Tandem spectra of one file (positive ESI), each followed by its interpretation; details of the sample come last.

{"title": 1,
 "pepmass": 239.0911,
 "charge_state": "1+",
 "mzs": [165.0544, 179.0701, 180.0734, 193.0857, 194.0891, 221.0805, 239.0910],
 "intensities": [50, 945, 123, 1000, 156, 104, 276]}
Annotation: Fragments: 221.0805 C12H13O4+, 193.0857 C11H13O3+, 179.0701 C10H11O3+. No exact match. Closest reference: 3-hydroxy-4,6-nonadienoic acid, CCC=CC=CC(O)CC(=O)O ([M+H-H2O]+ 153.0910), shifted by +86.0004 (+C3H2O3). Ion formula C12H15O5+. The formula is firmer than the structure. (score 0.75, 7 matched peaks). It comes off at 2.8 min.

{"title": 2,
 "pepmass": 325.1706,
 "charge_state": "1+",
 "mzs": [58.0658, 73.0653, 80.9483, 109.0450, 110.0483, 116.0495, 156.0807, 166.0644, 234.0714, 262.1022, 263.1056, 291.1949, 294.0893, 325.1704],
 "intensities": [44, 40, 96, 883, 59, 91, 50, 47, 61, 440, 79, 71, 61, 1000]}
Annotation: Assigned ions: 262.1022 C18H13FN+, 166.0644 C12H8N+, 156.0807 C11H10N+, 116.0495 C8H6N+, 109.0450 C7H6F+, 58.0658 C3H8N+. [M+H]+ of C20H21FN2O: Citalopram, CN(C)CCCC1(c2ccc(F)cc2)OCc2cc(C#N)ccc21. It comes off at 3.5 min.
Candidates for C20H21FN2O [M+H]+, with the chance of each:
- Citalopram, CN(C)CCCC1(c2ccc(F)cc2)OCc2cc(C#N)ccc21 96%
- something else 4%

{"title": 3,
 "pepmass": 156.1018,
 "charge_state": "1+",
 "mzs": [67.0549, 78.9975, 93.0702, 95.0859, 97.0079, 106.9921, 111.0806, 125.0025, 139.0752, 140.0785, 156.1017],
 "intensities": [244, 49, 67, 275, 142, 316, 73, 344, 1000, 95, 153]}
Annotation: Fragments: 139.0752 C8H11O2+, 111.0806 C7H11O+, 95.0859 C7H11+, 67.0549 C5H7+. Composition C8H14NO2+; not identified further. It comes off at 2.2 min.

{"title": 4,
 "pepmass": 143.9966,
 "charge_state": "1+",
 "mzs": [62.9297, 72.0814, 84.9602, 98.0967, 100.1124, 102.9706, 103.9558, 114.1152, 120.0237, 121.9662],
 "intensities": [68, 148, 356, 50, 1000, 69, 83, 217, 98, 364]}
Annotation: No confident match or formula. It comes off at 4.0 min.

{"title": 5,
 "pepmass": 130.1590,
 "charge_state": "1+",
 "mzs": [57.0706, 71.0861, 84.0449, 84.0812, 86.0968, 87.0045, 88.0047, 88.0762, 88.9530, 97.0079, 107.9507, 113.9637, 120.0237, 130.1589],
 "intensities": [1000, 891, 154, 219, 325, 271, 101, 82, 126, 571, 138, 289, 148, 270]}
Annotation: Composition C8H20N+; not identified further. It comes off at 2.8 min.

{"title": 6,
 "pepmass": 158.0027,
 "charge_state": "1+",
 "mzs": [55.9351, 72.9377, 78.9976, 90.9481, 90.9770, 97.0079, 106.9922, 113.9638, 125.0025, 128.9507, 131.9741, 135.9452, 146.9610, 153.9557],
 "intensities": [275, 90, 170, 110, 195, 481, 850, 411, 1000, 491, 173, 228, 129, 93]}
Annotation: Unassigned. It comes off at 2.7 min.

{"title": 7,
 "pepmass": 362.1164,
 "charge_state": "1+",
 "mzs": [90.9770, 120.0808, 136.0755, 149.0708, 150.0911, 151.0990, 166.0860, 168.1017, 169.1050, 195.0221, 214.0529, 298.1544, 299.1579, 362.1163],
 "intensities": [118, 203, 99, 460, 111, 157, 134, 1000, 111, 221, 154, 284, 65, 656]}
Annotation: Level 3: C17H19N3O4S | [M+H]+ | Omeprazole sulfone or isomer | COc1ccc2[nH]c(S(=O)(=O)Cc3ncc(C)c(OC)c3C)nc2c1. It comes off at 3.3 min.

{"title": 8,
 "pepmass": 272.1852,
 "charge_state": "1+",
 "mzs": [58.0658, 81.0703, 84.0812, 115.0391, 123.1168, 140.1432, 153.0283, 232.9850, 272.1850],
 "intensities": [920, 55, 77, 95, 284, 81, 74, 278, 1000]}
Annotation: Fragments: 123.1168 C9H15+, 58.0658 C3H8N+. Ion C14H26NO4+, likely [M+H]+ of C14H25NO4; structure open. It comes off at 2.2 min.
Candidates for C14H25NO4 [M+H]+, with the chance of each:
- CC1(C)CC(OC(=O)CCCC(=O)O)CC(C)(C)N1 40%
- COC(=O)CCC(=O)OC1CC(C)(C)NC(C)(C)C1 32%
- CC(CC(=O)OC1CC(C)(C)NC(C)(C)C1)C(=O)O 8%
- something else 20%

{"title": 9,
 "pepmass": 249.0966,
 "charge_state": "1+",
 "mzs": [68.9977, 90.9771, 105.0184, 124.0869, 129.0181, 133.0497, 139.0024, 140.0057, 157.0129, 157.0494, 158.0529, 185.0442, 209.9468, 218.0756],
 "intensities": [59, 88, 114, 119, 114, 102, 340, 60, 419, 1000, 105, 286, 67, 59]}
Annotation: Assigned ions: 185.0442 C8H9O5+, 157.0494 C7H9O4+, 133.0497 C5H9O4+, 129.0181 C5H5O4+, 105.0184 C3H5O4+, 68.9977 C3HO2+. Ion C10H17O7+, likely [M+H]+ of C10H16O7; structure open. Likely class: Carboxylic acids and derivatives. It comes off at 2.6 min.
Candidates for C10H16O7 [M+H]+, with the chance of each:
- 5-ethoxy-3-ethoxycarbonyl-3-hydroxy-5-oxopentanoic acid, CCOC(=O)CC(O)(CC(=O)O)C(=O)OCC 30%
- CCOC(=O)CC(O)(CC(=O)OCC)C(=O)O 29%
- 2-ethoxy-2-(2-ethoxy-2-oxoethyl)butanedioic acid, CCOC(=O)CC(CC(=O)O)(OCC)C(=O)O 5%
- something else 36%

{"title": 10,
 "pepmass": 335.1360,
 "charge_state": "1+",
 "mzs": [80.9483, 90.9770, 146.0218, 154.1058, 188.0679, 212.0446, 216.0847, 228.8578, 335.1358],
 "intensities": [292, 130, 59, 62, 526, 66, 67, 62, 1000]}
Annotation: [M+Na]+ of C18H20N2O3: Phe-Phe, NC(Cc1ccccc1)C(=O)NC(Cc1ccccc1)C(=O)O, or an isomer much like it. It comes off at 2.7 min.
Candidates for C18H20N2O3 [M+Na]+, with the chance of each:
- Phe-Phe, NC(Cc1ccccc1)C(=O)NC(Cc1ccccc1)C(=O)O 94%
- something else 6%

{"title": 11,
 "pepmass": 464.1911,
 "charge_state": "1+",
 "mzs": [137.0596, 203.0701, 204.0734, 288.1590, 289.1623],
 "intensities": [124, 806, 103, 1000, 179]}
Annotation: Fragment formulas: 288.1590 C17H22NO3+, 203.0701 C12H11O3+, 137.0596 C8H9O2+. Ion C23H30NO9+, likely [M+H]+ of C23H29NO9; structure open. Likely class: Organooxygen compounds. It comes off at 3.3 min.
Candidates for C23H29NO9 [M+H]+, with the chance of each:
- COc1cc(C=CC=CC(=O)N2CCCCC2)ccc1OC1OC(C(=O)O)C(O)C(O)C1O (in silico) 21%
- COc1ccc(C=CC=CC(=O)N2CCCCC2)cc1OC1OC(C(=O)O)C(O)C(O)C1O (in silico) 3%
- something else 76%

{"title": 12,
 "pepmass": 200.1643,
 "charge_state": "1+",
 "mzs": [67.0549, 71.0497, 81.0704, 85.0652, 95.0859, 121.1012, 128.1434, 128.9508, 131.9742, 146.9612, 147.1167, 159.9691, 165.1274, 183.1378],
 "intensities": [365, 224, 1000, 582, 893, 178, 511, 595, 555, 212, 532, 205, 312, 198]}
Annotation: Main product ions: 165.1274 C11H17O+, 147.1167 C11H15+, 95.0859 C7H11+, 85.0652 C5H9O+, 81.0704 C6H9+, 67.0549 C5H7+. Composition C11H22NO2+; not identified further. It comes off at 3.4 min.

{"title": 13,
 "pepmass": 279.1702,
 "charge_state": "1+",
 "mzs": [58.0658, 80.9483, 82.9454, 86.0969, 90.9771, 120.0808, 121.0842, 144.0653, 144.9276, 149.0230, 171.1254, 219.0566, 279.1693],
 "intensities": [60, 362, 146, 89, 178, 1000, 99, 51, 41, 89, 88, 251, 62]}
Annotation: Assigned ions: 149.0230 C8H5O3+, 120.0808 C8H10N+, 86.0969 C5H12N+, 58.0658 C3H8N+. Ion C15H23N2O3+, likely [M+H]+ of C15H22N2O3; structure open. Likely class: Carboxylic acids and derivatives. It comes off at 2.6 min.

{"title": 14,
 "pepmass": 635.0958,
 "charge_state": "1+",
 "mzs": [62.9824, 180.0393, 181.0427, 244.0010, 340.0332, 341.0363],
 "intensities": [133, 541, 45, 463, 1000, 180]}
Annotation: No confident match or formula. It comes off at 3.1 min.

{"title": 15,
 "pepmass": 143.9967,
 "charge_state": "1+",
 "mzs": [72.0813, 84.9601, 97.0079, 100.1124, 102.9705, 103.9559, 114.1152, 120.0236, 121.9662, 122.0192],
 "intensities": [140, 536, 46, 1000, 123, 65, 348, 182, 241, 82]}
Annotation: Unknown. It comes off at 3.4 min.

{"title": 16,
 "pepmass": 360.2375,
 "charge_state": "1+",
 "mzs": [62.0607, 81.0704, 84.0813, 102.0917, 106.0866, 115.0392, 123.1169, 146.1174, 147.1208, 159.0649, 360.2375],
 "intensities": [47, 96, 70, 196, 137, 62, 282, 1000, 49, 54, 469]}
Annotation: Ion C18H34NO6+, likely [M+H]+ of C18H33NO6; structure open. It comes off at 2.4 min.
Candidates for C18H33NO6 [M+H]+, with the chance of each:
- COC(=O)CCC(=O)OC1CC(C)(C)N(OCC(C)(C)O)C(C)(C)C1 4%
- CC(C)(O)CON1C(C)(C)CC(OC(=O)CCCC(=O)O)CC1(C)C 3%
- CC1(C)CC(O)CC(C)(C)N1CCOCCOC(=O)CCCC(=O)O (in silico) 3%
- something else 90%

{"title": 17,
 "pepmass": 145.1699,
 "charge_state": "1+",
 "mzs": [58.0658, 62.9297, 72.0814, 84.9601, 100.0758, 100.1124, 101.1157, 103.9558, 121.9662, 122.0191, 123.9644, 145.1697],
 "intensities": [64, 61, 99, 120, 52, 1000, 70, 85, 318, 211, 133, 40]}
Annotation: Main product ions: 100.1124 C6H14N+, 72.0814 C4H10N+, 58.0658 C3H8N+. Ion C8H21N2+, likely [M+H]+ of C8H20N2; structure open. Likely class: Organonitrogen compounds. It comes off at 3.0 min.
Candidates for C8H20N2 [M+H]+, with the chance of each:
- N,N'-diethylbutane-1,4-diamine, CCNCCCCNCC 28%
- something else 72%

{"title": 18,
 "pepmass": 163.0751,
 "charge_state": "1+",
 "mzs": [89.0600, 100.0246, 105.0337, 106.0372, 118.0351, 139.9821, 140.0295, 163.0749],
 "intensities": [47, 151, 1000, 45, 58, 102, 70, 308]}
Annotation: Composition C10H11O2+; not identified further. It comes off at 3.8 min.
Candidates, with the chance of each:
- 3-hydroxypropyl benzoate, O=C(OCCCO)c1ccccc1 as [M+H-H2O]+ 5%
- Benzoylacetone, CC(=O)CC(=O)c1ccccc1 as [M+H]+ 5%
- Allyl benzoate, C=CCOC(=O)c1ccccc1 as [M+H]+ 4%
- something else 86%

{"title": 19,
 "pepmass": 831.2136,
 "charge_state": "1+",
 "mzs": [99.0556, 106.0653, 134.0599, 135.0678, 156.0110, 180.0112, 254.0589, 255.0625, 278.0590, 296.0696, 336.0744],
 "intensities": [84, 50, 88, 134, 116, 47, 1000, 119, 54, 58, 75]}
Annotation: Not annotated. It comes off at 2.3 min.

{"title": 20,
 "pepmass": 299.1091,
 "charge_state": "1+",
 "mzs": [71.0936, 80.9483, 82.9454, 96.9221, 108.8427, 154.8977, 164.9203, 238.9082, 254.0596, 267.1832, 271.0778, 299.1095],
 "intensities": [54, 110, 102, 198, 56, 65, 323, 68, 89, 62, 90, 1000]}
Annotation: Unassigned. It comes off at 3.6 min.

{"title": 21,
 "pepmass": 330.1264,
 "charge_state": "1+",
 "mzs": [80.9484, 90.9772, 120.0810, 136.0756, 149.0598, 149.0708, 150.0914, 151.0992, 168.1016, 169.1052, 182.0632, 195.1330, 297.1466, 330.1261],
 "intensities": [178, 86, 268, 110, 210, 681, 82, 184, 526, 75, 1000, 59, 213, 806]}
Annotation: C17H19N3O2S, seen as [M+H]+. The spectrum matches Ufiprazole, Cc1cnc(CSc2nc3ccc(OC)cc3[nH]2)c(C)c1OC (MSI level 2). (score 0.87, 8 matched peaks). It comes off at 3.1 min.

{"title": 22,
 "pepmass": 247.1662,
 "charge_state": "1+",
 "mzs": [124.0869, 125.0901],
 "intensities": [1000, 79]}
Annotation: Composition C12H19N6+; not identified further. It comes off at 3.8 min.

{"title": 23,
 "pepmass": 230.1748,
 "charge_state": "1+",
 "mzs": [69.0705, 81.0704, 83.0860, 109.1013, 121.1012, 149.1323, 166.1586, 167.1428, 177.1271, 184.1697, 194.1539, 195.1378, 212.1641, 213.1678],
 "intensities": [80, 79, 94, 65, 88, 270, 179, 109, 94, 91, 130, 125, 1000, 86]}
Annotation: Assigned ions: 212.1641 C12H22NO2+, 194.1539 C12H20NO+, 166.1586 C11H20N+, 149.1323 C11H17+. Ion C12H24NO3+, likely [M+H]+ of C12H23NO3; structure open. It comes off at 3.5 min.
Candidates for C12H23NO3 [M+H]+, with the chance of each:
- 12-amino-12-oxododecanoic acid, NC(=O)CCCCCCCCCCC(=O)O (in silico) 21%
- something else 79%

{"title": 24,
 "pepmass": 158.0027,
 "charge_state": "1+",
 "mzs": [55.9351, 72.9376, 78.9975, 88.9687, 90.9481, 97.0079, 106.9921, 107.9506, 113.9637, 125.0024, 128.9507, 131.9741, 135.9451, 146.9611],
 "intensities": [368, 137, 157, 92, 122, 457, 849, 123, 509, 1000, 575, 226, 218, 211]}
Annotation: Unknown. It comes off at 2.4 min.

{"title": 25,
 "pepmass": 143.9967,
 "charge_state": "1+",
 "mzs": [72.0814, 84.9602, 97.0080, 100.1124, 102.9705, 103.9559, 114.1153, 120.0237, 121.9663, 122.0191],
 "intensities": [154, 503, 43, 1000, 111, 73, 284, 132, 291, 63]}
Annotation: Not annotated. It comes off at 3.6 min.

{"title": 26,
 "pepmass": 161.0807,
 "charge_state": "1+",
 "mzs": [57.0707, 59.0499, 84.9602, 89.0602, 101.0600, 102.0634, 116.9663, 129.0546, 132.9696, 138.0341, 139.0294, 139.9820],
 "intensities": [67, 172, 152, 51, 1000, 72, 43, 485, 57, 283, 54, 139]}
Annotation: Fragments: 129.0546 C6H9O3+, 101.0600 C5H9O2+, 59.0499 C3H7O+, 57.0707 C4H9+. Ion C7H13O4+, likely [M+H]+ of C7H12O4; structure open. It comes off at 2.7 min.
Candidates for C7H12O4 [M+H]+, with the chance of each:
- Dimethyl glutarate, COC(=O)CCCC(=O)OC 37%
- Methyl hexanedioate, COC(=O)CCCCC(=O)O 4%
- dimethyl 2-methylbutanedioate, COC(=O)CC(C)C(=O)OC 3%
- something else 56%

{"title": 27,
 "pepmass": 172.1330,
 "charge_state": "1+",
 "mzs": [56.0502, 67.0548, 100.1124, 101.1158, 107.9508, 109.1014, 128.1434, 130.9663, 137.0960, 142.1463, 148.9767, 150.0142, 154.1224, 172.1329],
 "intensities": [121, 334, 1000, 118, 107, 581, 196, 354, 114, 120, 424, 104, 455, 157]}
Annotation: Composition C9H18NO2+; not identified further. Possibly formed in the source. It comes off at 2.5 min.

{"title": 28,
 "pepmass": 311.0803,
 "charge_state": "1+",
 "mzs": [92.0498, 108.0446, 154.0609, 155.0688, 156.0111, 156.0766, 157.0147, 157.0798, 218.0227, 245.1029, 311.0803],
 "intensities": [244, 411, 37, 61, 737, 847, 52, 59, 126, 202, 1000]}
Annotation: [M+H]+, C12H14N4O4S, COc1cc(NS(=O)(=O)c2ccc(N)cc2)nc(OC)n1, Sulfadimethoxine [level 2] The isomer Sulfadoxine (COc1ncnc(NS(=O)(=O)c2ccc(N)cc2)c1OC) fits about as well. It comes off at 3.3 min.

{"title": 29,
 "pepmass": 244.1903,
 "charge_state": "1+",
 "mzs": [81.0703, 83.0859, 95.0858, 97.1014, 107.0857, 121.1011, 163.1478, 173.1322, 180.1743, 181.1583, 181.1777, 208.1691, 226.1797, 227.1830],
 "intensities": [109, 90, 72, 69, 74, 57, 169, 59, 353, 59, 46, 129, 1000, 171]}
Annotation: Ion C13H26NO3+, likely [M+H]+ of C13H25NO3; structure open. It comes off at 3.8 min.
Candidates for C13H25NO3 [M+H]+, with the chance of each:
- 13-amino-13-oxotridecanoic acid, NC(=O)CCCCCCCCCCCC(=O)O (in silico) 21%
- something else 79%

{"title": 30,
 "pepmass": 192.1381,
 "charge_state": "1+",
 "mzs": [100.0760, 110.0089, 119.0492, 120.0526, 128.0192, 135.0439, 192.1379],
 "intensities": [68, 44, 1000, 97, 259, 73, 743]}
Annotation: Composition C12H18NO+; not identified further. It comes off at 3.9 min.

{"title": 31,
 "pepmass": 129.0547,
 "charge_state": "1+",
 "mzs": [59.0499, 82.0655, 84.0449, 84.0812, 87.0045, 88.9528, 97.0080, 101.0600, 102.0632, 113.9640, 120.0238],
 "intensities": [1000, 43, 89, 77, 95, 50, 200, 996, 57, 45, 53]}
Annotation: Main product ions: 101.0600 C5H9O2+, 59.0499 C3H7O+. Composition C6H9O3+; not identified further. Possibly formed in the source. It comes off at 2.7 min.

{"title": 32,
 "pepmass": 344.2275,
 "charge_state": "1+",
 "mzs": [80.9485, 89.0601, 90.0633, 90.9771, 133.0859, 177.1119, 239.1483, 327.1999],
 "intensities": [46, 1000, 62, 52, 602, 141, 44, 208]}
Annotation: [M+NH4]+ of C14H30O8: heptaethylene glycol, OCCOCCOCCOCCOCCOCCOCCO. It comes off at 2.2 min.
Candidates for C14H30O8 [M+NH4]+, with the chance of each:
- heptaethylene glycol, OCCOCCOCCOCCOCCOCCOCCO 95%
- something else 5%

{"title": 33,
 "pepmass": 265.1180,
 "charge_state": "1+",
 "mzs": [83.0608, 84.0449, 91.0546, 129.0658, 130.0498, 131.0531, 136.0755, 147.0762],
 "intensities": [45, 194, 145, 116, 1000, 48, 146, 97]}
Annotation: Main product ions: 136.0755 C8H10NO+, 130.0498 C5H8NO3+, 84.0449 C4H6NO+. [M+H]+, C13H16N2O4, NC(=O)CCC(NC(=O)Cc1ccccc1)C(=O)O, Phenylacetylglutamine [level 2]. It comes off at 1.9 min.

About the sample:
Sample origin: Homo sapiens
Acquired on: Q Exactive
Study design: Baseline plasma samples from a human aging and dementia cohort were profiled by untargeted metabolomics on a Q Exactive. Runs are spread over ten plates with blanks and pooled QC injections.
This injection: material: blood plasma
Project: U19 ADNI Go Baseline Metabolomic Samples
Keywords: plasma
MassIVE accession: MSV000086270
